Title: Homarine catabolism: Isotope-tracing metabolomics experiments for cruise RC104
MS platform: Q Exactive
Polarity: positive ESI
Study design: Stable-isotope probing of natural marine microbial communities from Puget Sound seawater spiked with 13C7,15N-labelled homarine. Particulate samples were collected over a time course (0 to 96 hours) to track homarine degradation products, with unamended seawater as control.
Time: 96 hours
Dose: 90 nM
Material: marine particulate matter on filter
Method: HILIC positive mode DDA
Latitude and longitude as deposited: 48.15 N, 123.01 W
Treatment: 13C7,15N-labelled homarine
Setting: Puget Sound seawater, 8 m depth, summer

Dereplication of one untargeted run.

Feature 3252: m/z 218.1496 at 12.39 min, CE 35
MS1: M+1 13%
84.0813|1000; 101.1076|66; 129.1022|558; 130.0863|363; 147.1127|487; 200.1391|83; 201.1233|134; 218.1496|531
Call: The ion is C9H20N3O3+. Likely class: Carboxylic acids and derivatives.
Fragment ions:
84.0813: C5H10N+
101.1076: C5H13N2+
129.1022: C6H13N2O+ (C3H7NO2 lost)
130.0863: C6H12NO2+ (C3H8N2O lost)
147.1127: C6H15N2O2+ (C3H5NO lost)
200.1391: C9H18N3O2+ (H2O lost)
201.1233: C9H17N2O3+ (NH3 lost)
218.1496: C9H20N3O3+ precursor

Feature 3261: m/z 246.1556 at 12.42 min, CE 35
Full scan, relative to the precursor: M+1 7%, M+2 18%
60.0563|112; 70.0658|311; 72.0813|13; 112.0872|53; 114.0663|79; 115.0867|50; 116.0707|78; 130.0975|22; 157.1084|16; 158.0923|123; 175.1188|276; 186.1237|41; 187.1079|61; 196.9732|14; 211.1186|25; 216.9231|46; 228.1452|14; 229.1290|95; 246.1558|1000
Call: Ion C9H20N5O3+, likely [M+H]+ of C9H19N5O3; structure open. Likely class: Carboxylic acids and derivatives.
Chance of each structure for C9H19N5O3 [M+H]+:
alanylarginine, CC(N)C(=O)NC(CCCN=C(N)N)C(=O)O (40%)
Arginylalanine, CC(NC(=O)C(N)CCCNC(=N)N)C(=O)O (3%)
something else (57%)
Fragment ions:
70.0658: C4H8N+
72.0813: C4H10N+
112.0872: C5H10N3+
114.0663: C4H8N3O+
115.0867: C5H11N2O+
116.0707: C5H10NO2+
130.0975: C5H12N3O+
157.1084: C6H13N4O+ (C3H7NO2 lost)
158.0923: C6H12N3O2+ (C3H8N2O lost)
175.1188: C6H15N4O2+ (C3H5NO lost)
186.1237: C8H16N3O2+ (CH4N2O lost)
187.1079: C8H15N2O3+ (CH5N3 lost)
211.1186: C9H15N4O2+ (H2O + NH3 lost)
228.1452: C9H18N5O2+ (H2O lost)
229.1290: C9H17N4O3+ (NH3 lost)
246.1558: C9H20N5O3+ precursor

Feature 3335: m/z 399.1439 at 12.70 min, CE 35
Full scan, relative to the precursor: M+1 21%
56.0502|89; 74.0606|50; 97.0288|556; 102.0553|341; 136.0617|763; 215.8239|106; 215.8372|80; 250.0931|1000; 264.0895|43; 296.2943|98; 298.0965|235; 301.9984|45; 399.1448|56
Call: [M+H]+ of S-adenosyl-L-methionine (C15H22N6O5S); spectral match. C[S+](CCC(N)C(=O)[O-])CC1OC(n2cnc3c(N)ncnc32)C(O)C1O.
Fragment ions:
56.0502: C3H6N+
74.0606: C3H8NO+
97.0288: C5H5O2+
102.0553: C4H8NO2+
136.0617: C5H6N5+ protonated adenine
250.0931: C10H12N5O3+ (*CC1OC(n2cnc3c(N)ncnc32)C(O)C1O)
298.0965: C11H16N5O3S+
399.1448: C15H23N6O5S+ precursor

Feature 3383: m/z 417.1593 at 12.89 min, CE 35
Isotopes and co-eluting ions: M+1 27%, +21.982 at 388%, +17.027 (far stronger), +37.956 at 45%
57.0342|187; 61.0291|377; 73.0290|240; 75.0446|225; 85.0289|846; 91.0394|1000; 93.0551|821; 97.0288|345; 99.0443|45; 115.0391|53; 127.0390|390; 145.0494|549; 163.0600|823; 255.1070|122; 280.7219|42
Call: Ion C15H29O13+, likely [M+H]+ of C15H28O13; structure open. Likely class: Glycerolipids.
Fragment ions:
57.0342: C3H5O+
61.0291: C2H5O2+
73.0290: C3H5O2+
75.0446: C3H7O2+
85.0289: C4H5O2+
91.0394: C3H7O3+
93.0551: C3H9O3+
97.0288: C5H5O2+
99.0443: C5H7O2+
115.0391: C5H7O3+
127.0390: C6H7O3+
145.0494: C6H9O4+
163.0600: C6H11O5+
255.1070: C9H19O8+

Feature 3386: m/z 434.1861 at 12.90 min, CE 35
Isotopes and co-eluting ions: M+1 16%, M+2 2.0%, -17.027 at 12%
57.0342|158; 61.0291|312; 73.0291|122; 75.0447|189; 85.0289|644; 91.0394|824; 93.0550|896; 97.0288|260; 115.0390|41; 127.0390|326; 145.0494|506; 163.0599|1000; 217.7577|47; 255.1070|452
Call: Ion C15H32NO13+, likely [M+NH4]+ of C15H28O13; structure open. Likely class: Glycerolipids.
Chance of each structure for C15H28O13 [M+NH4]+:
OCC(O)COC1OC(COC2OC(CO)C(O)C(O)C2O)C(O)C(O)C1O (9%)
OCC1OC(OCC(O)COC2OC(CO)C(O)C(O)C2O)C(O)C(O)C1O (5%)
2-(D-glucopyranosyloxy)-3-hydroxypropyl D-galactopyranoside, OCC(COC1OC(CO)C(O)C(O)C1O)OC1OC(CO)C(O)C(O)C1O (4%)
something else (82%)
Fragment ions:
57.0342: C3H5O+
61.0291: C2H5O2+
73.0291: C3H5O2+
75.0447: C3H7O2+
85.0289: C4H5O2+
91.0394: C3H7O3+
93.0550: C3H9O3+
97.0288: C5H5O2+
115.0390: C5H7O3+
127.0390: C6H7O3+
145.0494: C6H9O4+
163.0599: C6H11O5+
255.1070: C9H19O8+

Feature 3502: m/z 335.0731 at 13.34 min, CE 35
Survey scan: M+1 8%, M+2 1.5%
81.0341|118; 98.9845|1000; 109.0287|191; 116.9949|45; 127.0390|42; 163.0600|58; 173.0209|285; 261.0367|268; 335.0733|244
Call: Ion C9H20O11P+, likely [M+H]+ of C9H19O11P; structure open.
Chance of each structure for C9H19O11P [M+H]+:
Glycerylphosphoinositol, O=P(O)(OCC(O)CO)OC1C(O)C(O)C(O)C(O)C1O (39%)
O=P(O)(OCC(O)CO)OC1OC(CO)C(O)C(O)C1O (4%)
O=P(O)(OC(CO)CO)OC1C(O)C(O)C(O)C(O)C1O (in silico) (3%)
something else (54%)
Fragment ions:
81.0341: C5H5O+
98.9845: H4O4P+
109.0287: C6H5O2+
127.0390: C6H7O3+
163.0600: C6H11O5+
173.0209: C3H10O6P+
261.0367: C6H14O9P+ (C3H6O2 lost)
335.0733: C9H20O11P+ precursor

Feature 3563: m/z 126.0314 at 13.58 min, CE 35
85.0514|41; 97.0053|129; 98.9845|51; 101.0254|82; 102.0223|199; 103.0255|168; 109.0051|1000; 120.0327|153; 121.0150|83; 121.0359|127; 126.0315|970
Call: The ion is C2H9NO3P+.
Fragment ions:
97.0053: CH6O3P+ (CH3N lost)
109.0051: C2H6O3P+ (NH3 lost)
126.0315: C2H9NO3P+ precursor

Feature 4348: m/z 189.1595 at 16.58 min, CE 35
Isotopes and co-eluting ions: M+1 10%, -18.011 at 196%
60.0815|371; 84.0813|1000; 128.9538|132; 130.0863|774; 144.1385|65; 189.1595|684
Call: The ion is C9H21N2O2+. Likely class: Carboxylic acids and derivatives.
Fragment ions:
60.0815: C3H10N+
84.0813: C5H10N+
130.0863: C6H12NO2+ (C3H9N lost)
144.1385: C8H18NO+ (CH3NO lost)
189.1595: C9H21N2O2+ precursor

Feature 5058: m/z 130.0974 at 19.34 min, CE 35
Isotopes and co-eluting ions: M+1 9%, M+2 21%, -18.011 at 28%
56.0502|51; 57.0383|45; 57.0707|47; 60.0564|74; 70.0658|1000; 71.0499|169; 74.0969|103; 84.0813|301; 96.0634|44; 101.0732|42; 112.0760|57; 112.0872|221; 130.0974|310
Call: The ion is C5H12N3O+. May be an in-source fragment.
Fragment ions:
56.0502: C3H6N+ (C2H6N2O lost)
57.0707: C4H9+ (CH3N3O lost)
70.0658: C4H8N+ (CH4N2O lost)
71.0499: C4H7O+ (CH5N3 lost)
74.0969: C4H12N+ (CN2O lost)
112.0872: C5H10N3+ (H2O lost)
130.0974: C5H12N3O+ precursor

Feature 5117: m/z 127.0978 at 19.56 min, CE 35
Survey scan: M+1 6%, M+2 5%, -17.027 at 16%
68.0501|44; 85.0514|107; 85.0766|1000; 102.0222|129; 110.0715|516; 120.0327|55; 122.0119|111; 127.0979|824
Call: Ion C5H11N4+, likely [M+H]+ of C5H10N4; structure open.
Chance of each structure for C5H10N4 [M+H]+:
2-(3-cyanopropyl)guanidine, N#CCCCN=C(N)N (37%)
something else (63%)
Fragment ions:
68.0501: C4H6N+ (CH5N3 lost)
85.0766: C4H9N2+ (CH2N2 lost)
110.0715: C5H8N3+ (NH3 lost)
127.0979: C5H11N4+ precursor

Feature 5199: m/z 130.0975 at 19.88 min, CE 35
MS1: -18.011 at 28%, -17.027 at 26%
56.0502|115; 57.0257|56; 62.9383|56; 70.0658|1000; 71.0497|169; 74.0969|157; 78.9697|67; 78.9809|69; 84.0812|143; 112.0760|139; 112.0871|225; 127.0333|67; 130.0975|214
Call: The ion is C5H12N3O+. May be an in-source fragment.
Fragment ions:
56.0502: C3H6N+ (C2H6N2O lost)
70.0658: C4H8N+ (CH4N2O lost)
71.0497: C4H7O+ (CH5N3 lost)
74.0969: C4H12N+ (CN2O lost)
112.0871: C5H10N3+ (H2O lost)
130.0975: C5H12N3O+ precursor

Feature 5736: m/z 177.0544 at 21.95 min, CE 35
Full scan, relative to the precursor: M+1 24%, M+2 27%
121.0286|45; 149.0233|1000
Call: The ion is C10H9O3+.
Fragment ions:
121.0286: C7H5O2+ (C3H4O lost)
149.0233: C8H5O3+ (C2H4 lost)

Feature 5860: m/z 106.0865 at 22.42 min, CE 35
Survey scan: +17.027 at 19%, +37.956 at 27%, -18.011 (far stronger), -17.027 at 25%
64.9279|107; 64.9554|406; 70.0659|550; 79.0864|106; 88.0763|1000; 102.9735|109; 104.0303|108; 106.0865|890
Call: The ion is C4H12NO2+. Another ion of the same compound would help confirm this.
Fragment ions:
70.0659: C4H8N+ (2 H2O lost)
88.0763: C4H10NO+ (H2O lost)
106.0865: C4H12NO2+ precursor

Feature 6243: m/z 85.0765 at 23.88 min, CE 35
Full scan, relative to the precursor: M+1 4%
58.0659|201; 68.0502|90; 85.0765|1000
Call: The ion is C4H9N2+.
Fragment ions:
58.0659: C3H8N+ (HCN lost)
68.0502: C4H6N+ (NH3 lost)
85.0765: C4H9N2+ precursor
